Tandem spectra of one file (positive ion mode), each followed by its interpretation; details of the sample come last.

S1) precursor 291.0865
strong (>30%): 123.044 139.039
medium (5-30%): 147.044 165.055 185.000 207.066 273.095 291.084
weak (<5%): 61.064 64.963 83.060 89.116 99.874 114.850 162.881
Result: [M+H]+ of epicatechin (C15H14O6); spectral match. Oc1ccc(C2Oc3cc(O)cc(O)c3CC2O)cc1O Could also be 3`,4,4`,5,7-Pentahydroxyflavan (Oc1cc(O)c2c(c1)OC(c1ccc(O)c(O)c1)CC2O). Belongs to Phenylpropanoids and polyketides / Flavonoids. Elutes at 0.7 min.
Assigned peaks: 291.084 C15H15O6+ (precursor); 207.066 C11H11O4+; 165.055 C9H9O3+; 147.044 C9H7O2+; 139.039 C7H7O3+; 123.044 C7H7O2+

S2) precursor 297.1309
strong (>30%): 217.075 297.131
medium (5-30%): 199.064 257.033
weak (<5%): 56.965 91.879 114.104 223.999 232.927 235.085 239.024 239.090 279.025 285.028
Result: No annotation. Elutes at 0.8 min.

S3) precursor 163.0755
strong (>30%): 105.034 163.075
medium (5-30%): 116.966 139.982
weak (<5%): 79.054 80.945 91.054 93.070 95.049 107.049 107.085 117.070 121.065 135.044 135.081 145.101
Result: Composition C10H11O2+; not identified further. Estimated probability 1.00. Elutes at 0.8 min.
Assigned peaks: 163.075 C10H11O2+ (precursor); 135.081 C9H11O+; 105.034 C7H5O+

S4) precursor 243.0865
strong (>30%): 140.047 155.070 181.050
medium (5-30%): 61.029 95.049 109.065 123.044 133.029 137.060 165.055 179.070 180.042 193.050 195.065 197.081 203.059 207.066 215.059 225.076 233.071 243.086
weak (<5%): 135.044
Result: Likely formula C11H14O6 ([M+H]+, ion C11H15O6+). Estimated probability 0.99. Elutes at 0.9 min.
Assigned peaks: 243.086 C11H15O6+ (precursor); 225.076 C11H13O5+; 207.066 C11H11O4+; 197.081 C10H13O4+; 195.065 C10H11O4+; 193.050 C10H9O4+; 181.050 C9H9O4+; 179.070 C10H11O3+; 165.055 C9H9O3+; 155.070 C8H11O3+; 140.047 C7H8O3+•; 137.060 C8H9O2+; 135.044 C8H7O2+; 133.029 C8H5O2+; 123.044 C7H7O2+; 109.065 C7H9O+; 95.049 C6H7O+; 61.029 C2H5O2+
Candidates for C11H14O6 [M+H]+, with the chance of each: 2,3-dihydroxy-1-(4-hydroxy-3,5-dimethoxyphenyl)propan-1-one, COc1cc(C(=O)C(O)CO)cc(OC)c1O: 0.48; methyl 2-hydroxy-2-(4-hydroxy-3,5-dimethoxyphenyl)acetate, COC(=O)C(O)c1cc(OC)c(O)c(OC)c1: 0.04; none of these: 0.48

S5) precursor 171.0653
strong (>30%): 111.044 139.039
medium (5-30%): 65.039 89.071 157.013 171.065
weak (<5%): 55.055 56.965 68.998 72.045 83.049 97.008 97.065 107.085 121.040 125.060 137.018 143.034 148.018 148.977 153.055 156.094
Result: Likely formula C8H10O4 ([M+H]+, ion C8H11O4+). Estimated probability 0.90. Elutes at 0.9 min.
Assigned peaks: 171.065 C8H11O4+ (precursor); 139.039 C7H7O3+; 111.044 C6H7O2+; 83.049 C5H7O+; 65.039 C5H5+

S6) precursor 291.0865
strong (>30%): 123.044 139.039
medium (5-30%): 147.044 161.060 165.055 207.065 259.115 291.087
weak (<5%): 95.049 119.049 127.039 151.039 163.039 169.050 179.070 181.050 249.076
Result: [M+H]+, C15H14O6, Oc1cc(O)c2c(c1)OC(c1ccc(O)c(O)c1)C(O)C2, epicatechin [level 2] Ambiguous: 3`,4,4`,5,7-Pentahydroxyflavan (Oc1cc(O)c2c(c1)OC(c1ccc(O)c(O)c1)CC2O) fits too. Class: Flavonoids. Elutes at 1.0 min.
Assigned peaks: 291.087 C15H15O6+ (precursor); 249.076 C13H13O5+; 207.065 C11H11O4+; 181.050 C9H9O4+; 179.070 C10H11O3+; 169.050 C8H9O4+; 165.055 C9H9O3+; 163.039 C9H7O3+; 161.060 C10H9O2+; 151.039 C8H7O3+; 147.044 C9H7O2+; 139.039 C7H7O3+; 123.044 C7H7O2+; 119.049 C8H7O+; 95.049 C6H7O+

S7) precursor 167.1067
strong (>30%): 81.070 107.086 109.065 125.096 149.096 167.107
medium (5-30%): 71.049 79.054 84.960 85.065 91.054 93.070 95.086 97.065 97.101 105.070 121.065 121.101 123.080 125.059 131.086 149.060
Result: Composition C10H15O2+; not identified further. Estimated probability 1.00. Elutes at 1.1 min.
Assigned peaks: 167.107 C10H15O2+ (precursor); 149.096 C10H13O+; 131.086 C10H11+; 125.096 C8H13O+; 125.059 C7H9O2+; 123.080 C8H11O+; 121.101 C9H13+; 121.065 C8H9O+; 109.065 C7H9O+; 107.086 C8H11+; 105.070 C8H9+; 97.101 C7H13+; 97.065 C6H9O+; 95.086 C7H11+; 93.070 C7H9+; 91.054 C7H7+; 85.065 C5H9O+; 81.070 C6H9+; 79.054 C6H7+; 71.049 C4H7O+

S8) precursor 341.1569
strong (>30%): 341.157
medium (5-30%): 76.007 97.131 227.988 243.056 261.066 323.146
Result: Unknown. Elutes at 1.1 min.

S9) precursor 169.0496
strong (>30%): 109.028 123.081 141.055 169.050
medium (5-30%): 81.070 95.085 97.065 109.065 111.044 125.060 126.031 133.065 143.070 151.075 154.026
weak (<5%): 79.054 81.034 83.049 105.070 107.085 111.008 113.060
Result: Likely formula C8H8O4 ([M+H]+, ion C8H9O4+). Estimated probability 0.96. Elutes at 1.1 min.
Assigned peaks: 169.050 C8H9O4+ (precursor); 141.055 C7H9O3+; 126.031 C6H6O3+•; 125.060 C7H9O2+; 113.060 C6H9O2+; 111.044 C6H7O2+; 111.008 C5H3O3+; 109.028 C6H5O2+; 97.065 C6H9O+; 81.070 C6H9+; 81.034 C5H5O+
Candidates for C8H8O4 [M+H]+, with the chance of each: 2,6-Dimethoxyquinone, COC1=CC(=O)C=C(OC)C1=O: 0.18; 2,5-Dimethoxy-1,4-benzoquinone, COC1=CC(=O)C(OC)=CC1=O: 0.14; 4,5-dimethoxycyclohexa-3,5-diene-1,2-dione, COC1=CC(=O)C(=O)C=C1OC: 0.05; 3,5-dimethoxycyclohexa-3,5-diene-1,2-dione, COC1=CC(=O)C(=O)C(OC)=C1: 0.04; none of these: 0.59

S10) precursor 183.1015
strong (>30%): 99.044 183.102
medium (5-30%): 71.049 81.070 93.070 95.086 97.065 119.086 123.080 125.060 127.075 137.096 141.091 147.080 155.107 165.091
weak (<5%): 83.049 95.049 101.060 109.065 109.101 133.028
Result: Likely formula C10H14O3 ([M+H]+, ion C10H15O3+). Estimated probability 0.82. Elutes at 1.2 min.
Assigned peaks: 183.102 C10H15O3+ (precursor); 165.091 C10H13O2+; 155.107 C9H15O2+; 147.080 C10H11O+; 141.091 C8H13O2+; 137.096 C9H13O+; 127.075 C7H11O2+; 125.060 C7H9O2+; 123.080 C8H11O+; 119.086 C9H11+; 109.101 C8H13+; 99.044 C5H7O2+; 97.065 C6H9O+; 95.086 C7H11+; 93.070 C7H9+; 81.070 C6H9+; 71.049 C4H7O+

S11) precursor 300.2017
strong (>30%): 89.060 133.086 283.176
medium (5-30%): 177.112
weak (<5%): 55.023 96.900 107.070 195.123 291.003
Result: C12H26O7, seen as [M+NH4]+; assigned to Hexaethylene glycol, OCCOCCOCCOCCOCCOCCO. Class: Organooxygen compounds. Estimated probability 0.94. Elutes at 1.2 min.
Assigned peaks: 283.176 C12H27O7+; 133.086 C6H13O3+; 89.060 C4H9O2+
Candidates for C12H26O7 [M+NH4]+, with the chance of each: Hexaethylene glycol, OCCOCCOCCOCCOCCOCCO: 0.94; none of these: 0.06

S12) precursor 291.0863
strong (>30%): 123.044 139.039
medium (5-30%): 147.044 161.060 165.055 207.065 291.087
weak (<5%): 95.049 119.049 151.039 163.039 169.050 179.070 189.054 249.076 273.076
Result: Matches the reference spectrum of epicatechin. Formula C15H14O6, ion [M+H]+, structure Oc1cc(O)c2c(c1)OC(c1ccc(O)c(O)c1)C(O)C2. Alternative with the same formula: 3`,4,4`,5,7-Pentahydroxyflavan (Oc1cc(O)c2c(c1)OC(c1ccc(O)c(O)c1)CC2O). Elutes at 1.2 min.
Assigned peaks: 291.087 C15H15O6+ (precursor); 273.076 C15H13O5+; 249.076 C13H13O5+; 207.065 C11H11O4+; 189.054 C11H9O3+; 179.070 C10H11O3+; 169.050 C8H9O4+; 165.055 C9H9O3+; 163.039 C9H7O3+; 161.060 C10H9O2+; 151.039 C8H7O3+; 147.044 C9H7O2+; 139.039 C7H7O3+; 123.044 C7H7O2+; 119.049 C8H7O+; 95.049 C6H7O+

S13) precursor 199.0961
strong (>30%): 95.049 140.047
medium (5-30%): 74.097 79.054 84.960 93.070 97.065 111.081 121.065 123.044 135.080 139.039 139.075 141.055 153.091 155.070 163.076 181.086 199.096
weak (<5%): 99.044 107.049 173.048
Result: Formula only (level 4): C10H14O4, [M+H]+. Elutes at 1.4 min.
Assigned peaks: 199.096 C10H15O4+ (precursor); 181.086 C10H13O3+; 163.076 C10H11O2+; 155.070 C8H11O3+; 153.091 C9H13O2+; 141.055 C7H9O3+; 140.047 C7H8O3+•; 139.075 C8H11O2+; 139.039 C7H7O3+; 135.080 C9H11O+; 123.044 C7H7O2+; 121.065 C8H9O+; 111.081 C7H11O+; 107.049 C7H7O+; 99.044 C5H7O2+; 97.065 C6H9O+; 95.049 C6H7O+; 93.070 C7H9+; 79.054 C6H7+

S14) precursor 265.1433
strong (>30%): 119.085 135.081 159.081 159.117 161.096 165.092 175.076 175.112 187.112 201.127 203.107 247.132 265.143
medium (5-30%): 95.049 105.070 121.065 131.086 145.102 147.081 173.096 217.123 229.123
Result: Composition C15H21O4+; not identified further. Estimated probability 1.00. Elutes at 1.5 min.
Assigned peaks: 265.143 C15H21O4+ (precursor); 229.123 C15H17O2+; 217.123 C14H17O2+; 203.107 C13H15O2+; 187.112 C13H15O+; 175.112 C12H15O+; 175.076 C11H11O2+; 173.096 C12H13O+; 165.092 C10H13O2+; 161.096 C11H13O+; 159.117 C12H15+; 159.081 C11H11O+; 147.081 C10H11O+; 145.102 C11H13+; 135.081 C9H11O+; 131.086 C10H11+; 121.065 C8H9O+; 119.085 C9H11+; 105.070 C8H9+; 95.049 C6H7O+

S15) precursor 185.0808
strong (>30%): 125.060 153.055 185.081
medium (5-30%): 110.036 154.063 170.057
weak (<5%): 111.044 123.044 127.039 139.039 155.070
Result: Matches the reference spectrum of 3,4,5-Trimethoxyphenol. Formula C9H12O4, ion [M+H]+, structure COc1cc(O)cc(OC)c1OC. Elutes at 1.5 min.
Assigned peaks: 185.081 C9H13O4+ (precursor); 155.070 C8H11O3+; 154.063 C8H10O3+•; 153.055 C8H9O3+; 139.039 C7H7O3+; 127.039 C6H7O3+; 125.060 C7H9O2+; 123.044 C7H7O2+; 111.044 C6H7O2+

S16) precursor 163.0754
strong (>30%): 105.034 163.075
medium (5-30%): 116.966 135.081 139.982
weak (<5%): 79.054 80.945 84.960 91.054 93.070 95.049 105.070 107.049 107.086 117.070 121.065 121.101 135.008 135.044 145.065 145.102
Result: Composition C10H11O2+; not identified further. Estimated probability 1.00. Elutes at 1.6 min.
Assigned peaks: 163.075 C10H11O2+ (precursor); 135.081 C9H11O+; 107.086 C8H11+; 105.034 C7H5O+

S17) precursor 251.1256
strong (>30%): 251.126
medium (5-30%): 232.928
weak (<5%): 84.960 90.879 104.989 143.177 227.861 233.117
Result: No annotation. Elutes at 1.6 min.

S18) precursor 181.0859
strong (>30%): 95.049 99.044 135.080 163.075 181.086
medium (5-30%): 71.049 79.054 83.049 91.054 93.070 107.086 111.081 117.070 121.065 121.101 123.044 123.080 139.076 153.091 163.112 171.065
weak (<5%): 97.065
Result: Composition C10H13O3+; not identified further. Estimated probability 1.00. Elutes at 1.6 min.
Assigned peaks: 181.086 C10H13O3+ (precursor); 163.075 C10H11O2+; 153.091 C9H13O2+; 139.076 C8H11O2+; 135.080 C9H11O+; 123.080 C8H11O+; 123.044 C7H7O2+; 121.065 C8H9O+; 117.070 C9H9+; 111.081 C7H11O+; 107.086 C8H11+; 99.044 C5H7O2+; 97.065 C6H9O+; 95.049 C6H7O+; 93.070 C7H9+; 91.054 C7H7+; 83.049 C5H7O+; 79.054 C6H7+; 71.049 C4H7O+

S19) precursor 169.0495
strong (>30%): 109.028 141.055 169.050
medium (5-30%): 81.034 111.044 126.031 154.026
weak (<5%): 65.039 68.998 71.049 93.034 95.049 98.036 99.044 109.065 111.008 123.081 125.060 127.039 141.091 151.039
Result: Composition C8H9O4+; not identified further. Estimated probability 1.00. Elutes at 1.6 min.
Assigned peaks: 169.050 C8H9O4+ (precursor); 141.055 C7H9O3+; 126.031 C6H6O3+•; 125.060 C7H9O2+; 111.044 C6H7O2+; 111.008 C5H3O3+; 109.028 C6H5O2+; 99.044 C5H7O2+; 81.034 C5H5O+

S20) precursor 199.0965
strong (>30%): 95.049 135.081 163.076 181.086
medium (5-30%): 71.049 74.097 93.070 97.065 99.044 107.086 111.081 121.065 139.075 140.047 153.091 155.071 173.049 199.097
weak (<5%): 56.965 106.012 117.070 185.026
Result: Likely formula C10H14O4 ([M+H]+, ion C10H15O4+). Estimated probability 0.83. Elutes at 1.7 min.
Assigned peaks: 199.097 C10H15O4+ (precursor); 181.086 C10H13O3+; 163.076 C10H11O2+; 155.071 C8H11O3+; 153.091 C9H13O2+; 140.047 C7H8O3+•; 139.075 C8H11O2+; 135.081 C9H11O+; 121.065 C8H9O+; 117.070 C9H9+; 111.081 C7H11O+; 107.086 C8H11+; 99.044 C5H7O2+; 97.065 C6H9O+; 95.049 C6H7O+; 93.070 C7H9+; 71.049 C4H7O+

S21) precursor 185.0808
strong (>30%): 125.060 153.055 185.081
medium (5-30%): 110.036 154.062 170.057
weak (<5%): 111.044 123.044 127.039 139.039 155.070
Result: [M+H]+, C9H12O4, COc1cc(O)cc(OC)c1OC, 3,4,5-Trimethoxyphenol [level 2]. Belongs to Phenols. Elutes at 1.7 min.
Assigned peaks: 185.081 C9H13O4+ (precursor); 155.070 C8H11O3+; 154.062 C8H10O3+•; 153.055 C8H9O3+; 139.039 C7H7O3+; 127.039 C6H7O3+; 125.060 C7H9O2+; 123.044 C7H7O2+; 111.044 C6H7O2+

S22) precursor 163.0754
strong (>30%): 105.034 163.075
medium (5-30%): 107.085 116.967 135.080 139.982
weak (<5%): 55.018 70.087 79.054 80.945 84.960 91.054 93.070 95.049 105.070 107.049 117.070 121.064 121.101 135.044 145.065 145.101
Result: Composition C10H11O2+; not identified further. Estimated probability 1.00. Elutes at 1.8 min.
Assigned peaks: 163.075 C10H11O2+ (precursor); 135.080 C9H11O+; 117.070 C9H9+; 107.085 C8H11+; 105.034 C7H5O+
Candidates for C10H10O2 [M+H]+, with the chance of each: Allyl benzoate, C=CCOC(=O)c1ccccc1: 0.26; Benzoylacetone, CC(=O)CC(=O)c1ccccc1: 0.10; cyclopropyl benzoate, O=C(OC1CC1)c1ccccc1: 0.06; none of these: 0.58

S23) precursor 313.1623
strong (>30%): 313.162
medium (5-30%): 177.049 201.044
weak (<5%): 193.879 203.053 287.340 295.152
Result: Unassigned. Elutes at 1.9 min.

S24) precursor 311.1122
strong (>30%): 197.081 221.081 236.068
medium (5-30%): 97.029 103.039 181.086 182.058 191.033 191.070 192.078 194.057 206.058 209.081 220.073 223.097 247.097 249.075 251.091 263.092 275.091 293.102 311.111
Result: Composition C15H19O7+; not identified further. Estimated probability 0.99. Elutes at 2.0 min.
Assigned peaks: 311.111 C15H19O7+ (precursor); 293.102 C15H17O6+; 275.091 C15H15O5+; 263.092 C14H15O5+; 251.091 C13H15O5+; 249.075 C13H13O5+; 247.097 C14H15O4+; 236.068 C12H12O5+•; 223.097 C12H15O4+; 221.081 C12H13O4+; 220.073 C12H12O4+•; 209.081 C11H13O4+; 206.058 C11H10O4+•; 197.081 C10H13O4+; 192.078 C11H12O3+•; 191.070 C11H11O3+; 191.033 C10H7O4+; 182.058 C9H10O4+•; 181.086 C10H13O3+; 103.039 C4H7O3+; 97.029 C5H5O2+

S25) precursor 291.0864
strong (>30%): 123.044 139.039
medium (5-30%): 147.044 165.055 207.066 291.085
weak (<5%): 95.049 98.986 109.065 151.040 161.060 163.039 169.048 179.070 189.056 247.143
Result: Level 2: epicatechin | C15H14O6 | [M+H]+ | Oc1cc(O)c2c(c1)OC(c1ccc(O)c(O)c1)C(O)C2 The isomer 3`,4,4`,5,7-Pentahydroxyflavan (Oc1cc(O)c2c(c1)OC(c1ccc(O)c(O)c1)CC2O) fits about as well. Belongs to Flavonoids. Elutes at 2.1 min.
Assigned peaks: 291.085 C15H15O6+ (precursor); 207.066 C11H11O4+; 189.056 C11H9O3+; 179.070 C10H11O3+; 165.055 C9H9O3+; 163.039 C9H7O3+; 161.060 C10H9O2+; 151.040 C8H7O3+; 147.044 C9H7O2+; 139.039 C7H7O3+; 123.044 C7H7O2+; 95.049 C6H7O+

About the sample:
Organism: Homo sapiens
Acquired on: Q Exactive
Sample metadata: method: C18 reverse phase, positive ESI, Q Exactive; treatment: bacteriophage therapy with antibiotics; clinical group: Staphylococcus aureus device infection; time: day 5; extract: ethanol-water (1:1); material: skin swab
Study: Bacteriophage
Repository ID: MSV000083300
